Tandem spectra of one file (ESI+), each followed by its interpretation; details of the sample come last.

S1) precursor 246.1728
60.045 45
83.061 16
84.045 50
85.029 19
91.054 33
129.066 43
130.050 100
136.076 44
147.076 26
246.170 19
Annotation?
Composition C12H24NO4+; not identified further. Retention time: 125 s.
Assigned peaks: 60.045 C2H6NO+; 84.045 C4H6NO+; 85.029 C4H5O2+; 91.054 C7H7+; 130.050 C5H8NO3+; 246.170 C12H24NO4+ (precursor)

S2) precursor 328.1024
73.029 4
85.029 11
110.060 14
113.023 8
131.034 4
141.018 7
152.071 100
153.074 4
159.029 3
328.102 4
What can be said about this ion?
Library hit: Acetaminophen glucuronide; C14H17NO8; [M+H]+; CC(O)=Nc1ccc(OC2OC(C(=O)O)C(O)C(O)C2O)cc1. Stereochemistry is not determined. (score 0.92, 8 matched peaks). Retention time: 118 s.
Assigned peaks: 73.029 C3H5O2+; 85.029 C4H5O2+; 110.060 C6H8NO+; 113.023 C5H5O3+; 131.034 C5H7O4+; 141.018 C6H5O4+; 152.071 C8H10NO2+; 159.029 C6H7O5+; 328.102 C14H18NO8+ (precursor)

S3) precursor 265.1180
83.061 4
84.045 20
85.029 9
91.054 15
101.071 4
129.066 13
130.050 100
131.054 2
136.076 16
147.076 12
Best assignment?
Putatively Phenylacetylglutamine (C13H16N2O4, [M+H]+): NC(=O)CCC(NC(=O)Cc1ccccc1)C(=O)O. Retention time: 117 s.
Assigned peaks: 83.061 C4H7N2+; 84.045 C4H6NO+; 91.054 C7H7+ benzyl/tropylium; 101.071 C4H9N2O+; 129.066 C5H9N2O2+; 130.050 C5H8NO3+ from *C(CCC(N)=O)C(=O)O; 136.076 C8H10NO+ from *NC(=O)Cc1ccccc1; 147.076 C5H11N2O3+ from *NC(CCC(N)=O)C(=O)O

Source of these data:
Sample origin: Homo sapiens
Acquired on: Q Exactive
Sample: material: urine; extract: methanol; clinical group: healthy; method: C18 positive ESI, Q Exactive
Dataset: Amerindians UrbanizationGradient
